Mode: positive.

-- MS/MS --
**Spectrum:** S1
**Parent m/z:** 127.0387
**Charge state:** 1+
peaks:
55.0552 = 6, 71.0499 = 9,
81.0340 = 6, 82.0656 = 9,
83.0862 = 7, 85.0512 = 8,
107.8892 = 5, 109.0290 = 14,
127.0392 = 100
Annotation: Composition C6H7O3+; not identified further. Estimated probability 0.98. RT 24.8 min. Collision energy 30.
Peak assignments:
  m/z 55.0552 C4H7+ loss of C2O3
  m/z 71.0499 C4H7O+ loss of C2O2
  m/z 81.0340 C5H5O+ loss of CH2O2
  m/z 109.0290 C6H5O2+ loss of H2O
  m/z 127.0392 precursor

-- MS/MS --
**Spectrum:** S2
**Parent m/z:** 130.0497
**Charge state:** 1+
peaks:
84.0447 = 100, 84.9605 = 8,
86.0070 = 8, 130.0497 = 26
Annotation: Composition C5H8NO3+; not identified further. Class: Carboxylic acids and derivatives. Estimated probability 0.99. RT 24.8 min. Collision energy 30.
Peak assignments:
  m/z 84.0447 C4H6NO+ loss of CH2O2
  m/z 130.0497 precursor
Ranked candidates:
  glutamic acid, NC(CCC(=O)O)C(=O)O as [M+H-H2O]+ (30%)
  Pyroglutamic acid, O=C1CCC(C(=O)O)N1 as [M+H]+ (18%)
  4-hydroxy-2,3-dihydro-1H-pyrrole-2-carboxylic acid, O=C(O)C1CC(O)=CN1 as [M+H]+ (6%)
  1-formylazetidine-2-carboxylic acid, O=CN1CCC1C(=O)O as [M+H]+ (3%)
  not listed (43%)

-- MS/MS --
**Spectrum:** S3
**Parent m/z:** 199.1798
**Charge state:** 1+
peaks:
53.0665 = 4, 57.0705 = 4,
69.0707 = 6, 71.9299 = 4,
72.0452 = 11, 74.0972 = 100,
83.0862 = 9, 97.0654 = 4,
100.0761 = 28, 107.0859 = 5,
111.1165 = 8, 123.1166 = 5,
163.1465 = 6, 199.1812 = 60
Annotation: Ion C11H23N2O+, likely [M+H]+ of C11H22N2O; structure open. Class: Organic carbonic acids and derivatives. Estimated probability 0.95. RT 24.8 min. Collision energy 30.
Peak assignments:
  m/z 57.0705 C4H9+
  m/z 69.0707 C5H9+
  m/z 72.0452 C3H6NO+
  m/z 74.0972 C4H12N+
  m/z 83.0862 C6H11+
  m/z 97.0654 C6H9O+
  m/z 100.0761 C5H10NO+ loss of C6H13N
  m/z 107.0859 C8H11+ loss of C3H12N2O
  m/z 111.1165 C8H15+ loss of C3H8N2O
  m/z 123.1166 C9H15+ loss of C2H8N2O
  m/z 199.1812 precursor
Ranked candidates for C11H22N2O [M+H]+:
  3-cyclohexyl-1,1-diethylurea, CCN(CC)C(=O)NC1CCCCC1 (26%)
  not listed (74%)

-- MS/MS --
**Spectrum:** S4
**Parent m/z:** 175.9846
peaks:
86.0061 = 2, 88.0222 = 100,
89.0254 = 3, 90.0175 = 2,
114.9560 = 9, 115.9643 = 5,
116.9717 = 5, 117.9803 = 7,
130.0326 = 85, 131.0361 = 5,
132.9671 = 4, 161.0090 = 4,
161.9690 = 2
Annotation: Unknown. RT 24.9 min. Collision energy 30.

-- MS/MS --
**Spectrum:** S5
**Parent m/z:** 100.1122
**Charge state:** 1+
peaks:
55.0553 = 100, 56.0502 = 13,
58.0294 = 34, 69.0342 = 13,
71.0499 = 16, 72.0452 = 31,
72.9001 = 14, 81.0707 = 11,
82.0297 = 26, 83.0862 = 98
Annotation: Ion C6H14N+, likely [M+H]+ of C6H13N; structure open. Estimated probability 0.95. RT 24.9 min. Collision energy 30.
Peak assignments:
  m/z 55.0553 C4H7+ loss of C2H7N
  m/z 56.0502 C3H6N+ loss of C3H8
  m/z 83.0862 C6H11+ loss of NH3
Ranked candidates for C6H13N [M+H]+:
  Cyclohexylamine, NC1CCCCC1 (43%)
  not listed (57%)

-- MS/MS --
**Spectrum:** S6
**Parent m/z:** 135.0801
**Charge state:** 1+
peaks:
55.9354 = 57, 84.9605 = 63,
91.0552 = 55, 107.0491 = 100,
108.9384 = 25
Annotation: Composition C9H11O+; not identified further. Estimated probability 1.00. RT 24.9 min. Collision energy 30.
Peak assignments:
  m/z 91.0552 C7H7+ loss of C2H4O
  m/z 107.0491 C7H7O+ loss of C2H4
Ranked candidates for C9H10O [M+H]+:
  anol, CC=Cc1ccc(O)cc1 (13%)
  5-INDANOL, Oc1ccc2c(c1)CCC2 (4%)
  not listed (83%)

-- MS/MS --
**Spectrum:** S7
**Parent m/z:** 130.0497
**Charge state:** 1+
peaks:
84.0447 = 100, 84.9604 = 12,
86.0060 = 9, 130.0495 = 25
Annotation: Composition C5H8NO3+; not identified further. Class: Carboxylic acids and derivatives. Estimated probability 0.99. RT 25.0 min. Collision energy 30.
Peak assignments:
  m/z 84.0447 C4H6NO+ loss of CH2O2
  m/z 130.0495 precursor
Ranked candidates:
  glutamic acid, NC(CCC(=O)O)C(=O)O as [M+H-H2O]+ (30%)
  Pyroglutamic acid, O=C1CCC(C(=O)O)N1 as [M+H]+ (18%)
  4-hydroxy-2,3-dihydro-1H-pyrrole-2-carboxylic acid, O=C(O)C1CC(O)=CN1 as [M+H]+ (6%)
  1-formylazetidine-2-carboxylic acid, O=CN1CCC1C(=O)O as [M+H]+ (3%)
  not listed (43%)

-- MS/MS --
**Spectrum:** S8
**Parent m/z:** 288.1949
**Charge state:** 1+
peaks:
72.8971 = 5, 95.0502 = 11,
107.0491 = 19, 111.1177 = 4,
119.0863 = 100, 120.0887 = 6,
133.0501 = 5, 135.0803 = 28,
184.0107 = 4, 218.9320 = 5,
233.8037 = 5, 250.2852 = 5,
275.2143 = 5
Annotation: Ion C18H26NO2+, likely [M+NH4]+ of C18H22O2; structure open. Class: Benzene and substituted derivatives. Estimated probability 0.96. RT 25.0 min. Collision energy 30.
Peak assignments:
  m/z 95.0502 C6H7O+
  m/z 107.0491 C7H7O+
  m/z 111.1177 C8H15+
  m/z 119.0863 C9H11+
  m/z 135.0803 C9H11O+
Ranked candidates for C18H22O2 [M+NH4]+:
  Dicumyl peroxide, CC(C)(OOC(C)(C)c1ccccc1)c1ccccc1 (10%)
  not listed (90%)

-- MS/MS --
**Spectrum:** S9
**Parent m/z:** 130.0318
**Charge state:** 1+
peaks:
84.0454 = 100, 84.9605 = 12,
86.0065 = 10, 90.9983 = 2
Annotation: Composition C5H8NOS+; not identified further. Estimated probability 1.00. RT 25.0 min. Collision energy 30.
Peak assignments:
  m/z 84.0454 C4H6NO+ loss of CH2S
  m/z 86.0065 C3H4NS+ loss of C2H4O

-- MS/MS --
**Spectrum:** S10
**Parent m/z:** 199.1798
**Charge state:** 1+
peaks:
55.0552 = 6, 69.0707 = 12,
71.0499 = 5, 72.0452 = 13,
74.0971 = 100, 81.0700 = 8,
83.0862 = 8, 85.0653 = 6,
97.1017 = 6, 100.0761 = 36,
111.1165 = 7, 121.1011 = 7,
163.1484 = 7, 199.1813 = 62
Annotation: Ion C11H23N2O+, likely [M+H]+ of C11H22N2O; structure open. Class: Organic carbonic acids and derivatives. Estimated probability 0.96. RT 25.0 min. Collision energy 30.
Peak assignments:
  m/z 55.0552 C4H7+
  m/z 69.0707 C5H9+
  m/z 71.0499 C4H7O+
  m/z 72.0452 C3H6NO+
  m/z 74.0971 C4H12N+
  m/z 81.0700 C6H9+
  m/z 83.0862 C6H11+
  m/z 85.0653 C5H9O+
  m/z 97.1017 C7H13+
  m/z 100.0761 C5H10NO+ loss of C6H13N
  m/z 111.1165 C8H15+ loss of C3H8N2O
  m/z 121.1011 C9H13+ loss of C2H10N2O
  m/z 199.1813 precursor
Ranked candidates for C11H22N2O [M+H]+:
  3-cyclohexyl-1,1-diethylurea, CCN(CC)C(=O)NC1CCCCC1 (26%)
  not listed (74%)

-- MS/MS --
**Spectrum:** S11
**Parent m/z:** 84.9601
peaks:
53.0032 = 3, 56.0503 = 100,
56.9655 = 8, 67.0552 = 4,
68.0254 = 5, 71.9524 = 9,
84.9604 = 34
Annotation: Not annotated. RT 25.0 min. Collision energy 30.

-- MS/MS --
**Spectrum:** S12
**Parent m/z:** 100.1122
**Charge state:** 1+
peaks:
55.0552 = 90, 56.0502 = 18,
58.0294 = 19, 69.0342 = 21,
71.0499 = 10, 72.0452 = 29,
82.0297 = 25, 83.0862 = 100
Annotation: Ion C6H14N+, likely [M+H]+ of C6H13N; structure open. Estimated probability 0.96. RT 25.1 min. Collision energy 30.
Peak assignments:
  m/z 55.0552 C4H7+ loss of C2H7N
  m/z 56.0502 C3H6N+ loss of C3H8
  m/z 83.0862 C6H11+ loss of NH3
Ranked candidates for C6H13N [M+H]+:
  Cyclohexylamine, NC1CCCCC1 (43%)
  not listed (57%)

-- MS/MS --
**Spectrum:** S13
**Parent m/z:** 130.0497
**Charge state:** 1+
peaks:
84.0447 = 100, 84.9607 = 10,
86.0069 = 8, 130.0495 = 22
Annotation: Composition C5H8NO3+; not identified further. Class: Carboxylic acids and derivatives. Estimated probability 0.99. RT 25.1 min. Collision energy 30.
Peak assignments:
  m/z 84.0447 C4H6NO+ loss of CH2O2
  m/z 130.0495 precursor
Ranked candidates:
  glutamic acid, NC(CCC(=O)O)C(=O)O as [M+H-H2O]+ (30%)
  Pyroglutamic acid, O=C1CCC(C(=O)O)N1 as [M+H]+ (18%)
  4-hydroxy-2,3-dihydro-1H-pyrrole-2-carboxylic acid, O=C(O)C1CC(O)=CN1 as [M+H]+ (6%)
  1-formylazetidine-2-carboxylic acid, O=CN1CCC1C(=O)O as [M+H]+ (3%)
  not listed (43%)

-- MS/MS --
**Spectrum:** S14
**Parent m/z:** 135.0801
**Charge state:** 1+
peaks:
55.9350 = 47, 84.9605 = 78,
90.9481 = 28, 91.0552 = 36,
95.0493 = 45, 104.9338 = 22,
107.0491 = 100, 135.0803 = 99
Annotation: Composition C9H11O+; not identified further. Estimated probability 1.00. RT 25.1 min. Collision energy 30.
Peak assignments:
  m/z 91.0552 C7H7+ loss of C2H4O
  m/z 95.0493 C6H7O+ loss of C3H4
  m/z 107.0491 C7H7O+ loss of C2H4
  m/z 135.0803 precursor

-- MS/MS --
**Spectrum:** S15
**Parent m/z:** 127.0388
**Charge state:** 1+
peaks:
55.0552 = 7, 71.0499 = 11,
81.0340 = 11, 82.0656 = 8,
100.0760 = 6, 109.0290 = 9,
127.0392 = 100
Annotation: Composition C6H7O3+; not identified further. Estimated probability 1.00. RT 25.1 min. Collision energy 30.
Peak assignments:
  m/z 55.0552 C4H7+ loss of C2O3
  m/z 71.0499 C4H7O+ loss of C2O2
  m/z 81.0340 C5H5O+ loss of CH2O2
  m/z 109.0290 C6H5O2+ loss of H2O
  m/z 127.0392 precursor

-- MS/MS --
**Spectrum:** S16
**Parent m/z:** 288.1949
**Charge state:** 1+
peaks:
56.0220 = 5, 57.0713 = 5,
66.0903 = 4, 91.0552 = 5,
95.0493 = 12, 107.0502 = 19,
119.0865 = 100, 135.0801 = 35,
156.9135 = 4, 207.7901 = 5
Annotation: Ion C18H26NO2+, likely [M+NH4]+ of C18H22O2; structure open. Class: Benzene and substituted derivatives. Estimated probability 0.97. RT 25.1 min. Collision energy 30.
Peak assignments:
  m/z 91.0552 C7H7+
  m/z 95.0493 C6H7O+
  m/z 107.0502 C7H7O+
  m/z 119.0865 C9H11+
  m/z 135.0801 C9H11O+
Ranked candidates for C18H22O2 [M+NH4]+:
  Dicumyl peroxide, CC(C)(OOC(C)(C)c1ccccc1)c1ccccc1 (10%)
  not listed (90%)

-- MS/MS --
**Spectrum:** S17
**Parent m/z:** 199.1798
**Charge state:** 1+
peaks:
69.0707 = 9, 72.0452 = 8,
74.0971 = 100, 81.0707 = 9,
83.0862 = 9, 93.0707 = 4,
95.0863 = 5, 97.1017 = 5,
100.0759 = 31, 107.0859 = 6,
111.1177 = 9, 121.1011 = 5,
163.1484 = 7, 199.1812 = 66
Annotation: Ion C11H23N2O+, likely [M+H]+ of C11H22N2O; structure open. Class: Organic carbonic acids and derivatives. Estimated probability 0.97. RT 25.2 min. Collision energy 30.
Peak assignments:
  m/z 69.0707 C5H9+
  m/z 72.0452 C3H6NO+
  m/z 74.0971 C4H12N+
  m/z 81.0707 C6H9+
  m/z 83.0862 C6H11+
  m/z 93.0707 C7H9+
  m/z 95.0863 C7H11+
  m/z 97.1017 C7H13+
  m/z 100.0759 C5H10NO+ loss of C6H13N
  m/z 107.0859 C8H11+ loss of C3H12N2O
  m/z 111.1177 C8H15+ loss of C3H8N2O
  m/z 121.1011 C9H13+ loss of C2H10N2O
  m/z 199.1812 precursor
Ranked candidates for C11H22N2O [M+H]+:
  3-cyclohexyl-1,1-diethylurea, CCN(CC)C(=O)NC1CCCCC1 (27%)
  not listed (73%)

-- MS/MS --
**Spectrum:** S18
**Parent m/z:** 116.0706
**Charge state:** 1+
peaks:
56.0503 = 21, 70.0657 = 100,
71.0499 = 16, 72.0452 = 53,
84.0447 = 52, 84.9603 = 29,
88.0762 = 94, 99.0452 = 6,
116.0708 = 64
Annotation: Ion C5H10NO2+, likely [M+H]+ of C5H9NO2; structure open. Estimated probability 0.77. RT 25.3 min. Collision energy 30.
Peak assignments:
  m/z 56.0503 C3H6N+ loss of C2H4O2
  m/z 70.0657 C4H8N+ loss of CH2O2
  m/z 71.0499 C4H7O+ loss of CH3NO
  m/z 72.0452 C3H6NO+ loss of C2H4O
  m/z 84.0447 C4H6NO+ loss of CH4O
  m/z 88.0762 C4H10NO+ loss of CO
  m/z 99.0452 C5H7O2+ loss of NH3
  m/z 116.0708 precursor

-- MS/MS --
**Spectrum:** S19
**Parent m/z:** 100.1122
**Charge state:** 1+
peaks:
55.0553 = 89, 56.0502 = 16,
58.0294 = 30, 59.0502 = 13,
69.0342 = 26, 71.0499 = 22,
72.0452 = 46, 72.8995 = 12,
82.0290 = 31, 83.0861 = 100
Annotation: Ion C6H14N+, likely [M+H]+ of C6H13N; structure open. Estimated probability 0.96. RT 25.3 min. Collision energy 30.
Peak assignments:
  m/z 55.0553 C4H7+ loss of C2H7N
  m/z 56.0502 C3H6N+ loss of C3H8
  m/z 83.0861 C6H11+ loss of NH3
Ranked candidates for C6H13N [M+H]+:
  Cyclohexylamine, NC1CCCCC1 (43%)
  not listed (57%)

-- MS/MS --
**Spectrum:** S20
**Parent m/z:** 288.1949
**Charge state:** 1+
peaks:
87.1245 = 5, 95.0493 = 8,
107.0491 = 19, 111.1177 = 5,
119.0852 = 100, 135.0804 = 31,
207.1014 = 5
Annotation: Ion C18H26NO2+, likely [M+NH4]+ of C18H22O2; structure open. Class: Benzene and substituted derivatives. Estimated probability 0.97. RT 25.3 min. Collision energy 30.
Peak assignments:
  m/z 95.0493 C6H7O+
  m/z 107.0491 C7H7O+
  m/z 111.1177 C8H15+
  m/z 119.0852 C9H11+
  m/z 135.0804 C9H11O+
Ranked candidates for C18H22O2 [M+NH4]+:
  Dicumyl peroxide, CC(C)(OOC(C)(C)c1ccccc1)c1ccccc1 (10%)
  not listed (90%)

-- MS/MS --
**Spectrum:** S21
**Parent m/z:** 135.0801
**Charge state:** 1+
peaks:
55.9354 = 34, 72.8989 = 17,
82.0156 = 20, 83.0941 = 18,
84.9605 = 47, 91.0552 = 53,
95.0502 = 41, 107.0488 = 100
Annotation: Composition C9H11O+; not identified further. Estimated probability 1.00. RT 25.3 min. Collision energy 30.
Peak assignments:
  m/z 91.0552 C7H7+ loss of C2H4O
  m/z 95.0502 C6H7O+ loss of C3H4
  m/z 107.0488 C7H7O+ loss of C2H4

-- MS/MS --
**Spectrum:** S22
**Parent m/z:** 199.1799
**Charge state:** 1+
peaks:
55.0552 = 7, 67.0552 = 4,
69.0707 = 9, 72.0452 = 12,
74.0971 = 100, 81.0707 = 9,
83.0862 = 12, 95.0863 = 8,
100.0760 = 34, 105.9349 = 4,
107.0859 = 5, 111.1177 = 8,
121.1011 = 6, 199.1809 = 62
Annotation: Ion C11H23N2O+, likely [M+H]+ of C11H22N2O; structure open. Class: Organic carbonic acids and derivatives. Estimated probability 0.97. RT 25.4 min. Collision energy 30.
Peak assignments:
  m/z 55.0552 C4H7+
  m/z 67.0552 C5H7+
  m/z 69.0707 C5H9+
  m/z 72.0452 C3H6NO+
  m/z 74.0971 C4H12N+
  m/z 81.0707 C6H9+
  m/z 83.0862 C6H11+
  m/z 95.0863 C7H11+
  m/z 100.0760 C5H10NO+ loss of C6H13N
  m/z 107.0859 C8H11+ loss of C3H12N2O
  m/z 111.1177 C8H15+ loss of C3H8N2O
  m/z 121.1011 C9H13+ loss of C2H10N2O
  m/z 199.1809 precursor
Ranked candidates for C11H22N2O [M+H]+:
  3-cyclohexyl-1,1-diethylurea, CCN(CC)C(=O)NC1CCCCC1 (27%)
  not listed (73%)

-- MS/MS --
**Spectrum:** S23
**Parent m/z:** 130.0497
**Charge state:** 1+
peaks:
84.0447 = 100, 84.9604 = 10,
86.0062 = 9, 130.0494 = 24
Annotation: Composition C5H8NO3+; not identified further. Class: Carboxylic acids and derivatives. Estimated probability 0.99. RT 25.5 min. Collision energy 30.
Peak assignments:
  m/z 84.0447 C4H6NO+ loss of CH2O2
  m/z 130.0494 precursor
Ranked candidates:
  glutamic acid, NC(CCC(=O)O)C(=O)O as [M+H-H2O]+ (30%)
  Pyroglutamic acid, O=C1CCC(C(=O)O)N1 as [M+H]+ (18%)
  4-hydroxy-2,3-dihydro-1H-pyrrole-2-carboxylic acid, O=C(O)C1CC(O)=CN1 as [M+H]+ (6%)
  1-formylazetidine-2-carboxylic acid, O=CN1CCC1C(=O)O as [M+H]+ (3%)
  not listed (43%)

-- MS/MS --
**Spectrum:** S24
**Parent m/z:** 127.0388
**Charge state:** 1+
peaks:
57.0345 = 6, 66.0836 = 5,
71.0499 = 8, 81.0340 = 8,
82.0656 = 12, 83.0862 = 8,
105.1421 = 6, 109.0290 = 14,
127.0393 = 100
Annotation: Composition C6H7O3+; not identified further. Estimated probability 0.99. RT 25.5 min. Collision energy 30.
Peak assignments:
  m/z 57.0345 C3H5O+ loss of C3H2O2
  m/z 71.0499 C4H7O+ loss of C2O2
  m/z 81.0340 C5H5O+ loss of CH2O2
  m/z 109.0290 C6H5O2+ loss of H2O
  m/z 127.0393 precursor

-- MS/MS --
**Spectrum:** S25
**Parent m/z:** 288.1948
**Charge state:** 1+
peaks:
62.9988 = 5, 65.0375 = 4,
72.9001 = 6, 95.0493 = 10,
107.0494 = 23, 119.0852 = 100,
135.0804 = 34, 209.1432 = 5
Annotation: Ion C18H26NO2+, likely [M+NH4]+ of C18H22O2; structure open. Class: Benzene and substituted derivatives. Estimated probability 0.97. RT 25.5 min. Collision energy 30.
Peak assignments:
  m/z 95.0493 C6H7O+
  m/z 107.0494 C7H7O+
  m/z 119.0852 C9H11+
  m/z 135.0804 C9H11O+
Ranked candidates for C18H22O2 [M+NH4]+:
  Dicumyl peroxide, CC(C)(OOC(C)(C)c1ccccc1)c1ccccc1 (10%)
  not listed (90%)

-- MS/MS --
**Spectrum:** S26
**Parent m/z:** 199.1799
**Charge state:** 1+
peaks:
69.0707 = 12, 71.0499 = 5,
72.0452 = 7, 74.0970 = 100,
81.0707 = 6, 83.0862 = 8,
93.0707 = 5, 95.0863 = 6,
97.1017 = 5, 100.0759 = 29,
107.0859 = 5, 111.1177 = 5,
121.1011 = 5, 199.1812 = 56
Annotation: Ion C11H23N2O+, likely [M+H]+ of C11H22N2O; structure open. Class: Organic carbonic acids and derivatives. Estimated probability 0.96. RT 25.5 min. Collision energy 30.
Peak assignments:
  m/z 69.0707 C5H9+
  m/z 71.0499 C4H7O+
  m/z 72.0452 C3H6NO+
  m/z 74.0970 C4H12N+
  m/z 81.0707 C6H9+
  m/z 83.0862 C6H11+
  m/z 93.0707 C7H9+
  m/z 95.0863 C7H11+
  m/z 97.1017 C7H13+
  m/z 100.0759 C5H10NO+ loss of C6H13N
  m/z 107.0859 C8H11+ loss of C3H12N2O
  m/z 111.1177 C8H15+ loss of C3H8N2O
  m/z 121.1011 C9H13+ loss of C2H10N2O
  m/z 199.1812 precursor
Ranked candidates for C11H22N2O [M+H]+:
  3-cyclohexyl-1,1-diethylurea, CCN(CC)C(=O)NC1CCCCC1 (27%)
  not listed (73%)

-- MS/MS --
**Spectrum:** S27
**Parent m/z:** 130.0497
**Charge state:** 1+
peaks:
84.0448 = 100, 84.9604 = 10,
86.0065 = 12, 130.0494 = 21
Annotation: Composition C5H8NO3+; not identified further. Class: Carboxylic acids and derivatives. Estimated probability 0.99. RT 25.6 min. Collision energy 30.
Peak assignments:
  m/z 84.0448 C4H6NO+ loss of CH2O2
  m/z 130.0494 precursor
Ranked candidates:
  glutamic acid, NC(CCC(=O)O)C(=O)O as [M+H-H2O]+ (30%)
  Pyroglutamic acid, O=C1CCC(C(=O)O)N1 as [M+H]+ (18%)
  4-hydroxy-2,3-dihydro-1H-pyrrole-2-carboxylic acid, O=C(O)C1CC(O)=CN1 as [M+H]+ (6%)
  1-formylazetidine-2-carboxylic acid, O=CN1CCC1C(=O)O as [M+H]+ (3%)
  not listed (43%)

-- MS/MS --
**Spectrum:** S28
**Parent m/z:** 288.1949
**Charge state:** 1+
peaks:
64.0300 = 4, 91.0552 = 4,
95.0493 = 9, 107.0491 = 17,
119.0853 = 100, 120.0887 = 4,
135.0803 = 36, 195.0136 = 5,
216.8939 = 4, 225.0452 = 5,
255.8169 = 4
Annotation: Ion C18H26NO2+, likely [M+NH4]+ of C18H22O2; structure open. Class: Benzene and substituted derivatives. Estimated probability 0.98. RT 25.7 min. Collision energy 30.
Peak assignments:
  m/z 91.0552 C7H7+
  m/z 95.0493 C6H7O+
  m/z 107.0491 C7H7O+
  m/z 119.0853 C9H11+
  m/z 135.0803 C9H11O+
Ranked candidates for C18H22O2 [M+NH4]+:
  Dicumyl peroxide, CC(C)(OOC(C)(C)c1ccccc1)c1ccccc1 (10%)
  not listed (90%)

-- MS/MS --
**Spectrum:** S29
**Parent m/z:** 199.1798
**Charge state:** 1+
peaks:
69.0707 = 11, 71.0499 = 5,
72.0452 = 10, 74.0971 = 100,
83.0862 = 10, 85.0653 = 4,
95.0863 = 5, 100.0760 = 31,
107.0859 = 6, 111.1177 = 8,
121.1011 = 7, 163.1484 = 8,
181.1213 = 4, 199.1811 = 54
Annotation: Ion C11H23N2O+, likely [M+H]+ of C11H22N2O; structure open. Class: Organic carbonic acids and derivatives. Estimated probability 0.96. RT 25.7 min. Collision energy 30.
Peak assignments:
  m/z 69.0707 C5H9+
  m/z 71.0499 C4H7O+
  m/z 72.0452 C3H6NO+
  m/z 74.0971 C4H12N+
  m/z 83.0862 C6H11+
  m/z 85.0653 C5H9O+
  m/z 95.0863 C7H11+
  m/z 100.0760 C5H10NO+ loss of C6H13N
  m/z 107.0859 C8H11+ loss of C3H12N2O
  m/z 111.1177 C8H15+ loss of C3H8N2O
  m/z 121.1011 C9H13+ loss of C2H10N2O
  m/z 199.1811 precursor
Ranked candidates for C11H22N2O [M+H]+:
  3-cyclohexyl-1,1-diethylurea, CCN(CC)C(=O)NC1CCCCC1 (26%)
  not listed (74%)

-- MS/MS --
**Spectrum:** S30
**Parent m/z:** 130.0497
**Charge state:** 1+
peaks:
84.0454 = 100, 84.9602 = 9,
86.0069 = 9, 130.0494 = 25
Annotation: Composition C5H8NO3+; not identified further. Class: Carboxylic acids and derivatives. Estimated probability 0.99. RT 25.8 min. Collision energy 30.
Peak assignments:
  m/z 84.0454 C4H6NO+ loss of CH2O2
  m/z 130.0494 precursor
Ranked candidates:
  glutamic acid, NC(CCC(=O)O)C(=O)O as [M+H-H2O]+ (30%)
  Pyroglutamic acid, O=C1CCC(C(=O)O)N1 as [M+H]+ (18%)
  4-hydroxy-2,3-dihydro-1H-pyrrole-2-carboxylic acid, O=C(O)C1CC(O)=CN1 as [M+H]+ (6%)
  1-formylazetidine-2-carboxylic acid, O=CN1CCC1C(=O)O as [M+H]+ (3%)
  not listed (43%)

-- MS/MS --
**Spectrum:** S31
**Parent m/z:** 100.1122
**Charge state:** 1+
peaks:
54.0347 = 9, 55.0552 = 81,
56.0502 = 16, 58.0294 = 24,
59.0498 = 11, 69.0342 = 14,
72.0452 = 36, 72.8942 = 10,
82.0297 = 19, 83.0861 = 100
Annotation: Ion C6H14N+, likely [M+H]+ of C6H13N; structure open. Estimated probability 0.96. RT 25.8 min. Collision energy 30.
Peak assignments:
  m/z 55.0552 C4H7+ loss of C2H7N
  m/z 56.0502 C3H6N+ loss of C3H8
  m/z 83.0861 C6H11+ loss of NH3
Ranked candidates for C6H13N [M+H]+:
  Cyclohexylamine, NC1CCCCC1 (43%)
  not listed (57%)

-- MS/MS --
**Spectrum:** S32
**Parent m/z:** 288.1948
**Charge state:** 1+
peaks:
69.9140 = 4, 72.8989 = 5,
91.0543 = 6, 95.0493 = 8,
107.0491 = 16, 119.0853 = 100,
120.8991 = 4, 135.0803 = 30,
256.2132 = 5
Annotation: Ion C18H26NO2+, likely [M+NH4]+ of C18H22O2; structure open. Class: Benzene and substituted derivatives. Estimated probability 0.97. RT 25.9 min. Collision energy 30.
Peak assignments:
  m/z 91.0543 C7H7+
  m/z 95.0493 C6H7O+
  m/z 107.0491 C7H7O+
  m/z 119.0853 C9H11+
  m/z 135.0803 C9H11O+
Ranked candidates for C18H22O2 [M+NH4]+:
  Dicumyl peroxide, CC(C)(OOC(C)(C)c1ccccc1)c1ccccc1 (10%)
  not listed (90%)

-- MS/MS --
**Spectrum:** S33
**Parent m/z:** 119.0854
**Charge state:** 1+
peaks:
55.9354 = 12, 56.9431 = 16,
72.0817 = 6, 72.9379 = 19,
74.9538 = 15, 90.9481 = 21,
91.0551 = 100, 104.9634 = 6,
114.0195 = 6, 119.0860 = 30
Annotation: Composition C9H11+; not identified further. Possibly formed in the source. Estimated probability 0.98. RT 25.9 min. Collision energy 30.
Peak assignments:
  m/z 91.0551 C7H7+ loss of C2H4
  m/z 119.0860 precursor

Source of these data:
Organism: Homo sapiens
Acquired on: Agilent 6545 QTOF
Preparation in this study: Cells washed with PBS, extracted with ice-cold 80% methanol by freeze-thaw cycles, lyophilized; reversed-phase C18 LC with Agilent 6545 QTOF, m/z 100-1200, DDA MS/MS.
Strain: MDA-MB-231
Extract: 80% methanol
Genotype: control (empty vector)
Material: breast cancer cells
Run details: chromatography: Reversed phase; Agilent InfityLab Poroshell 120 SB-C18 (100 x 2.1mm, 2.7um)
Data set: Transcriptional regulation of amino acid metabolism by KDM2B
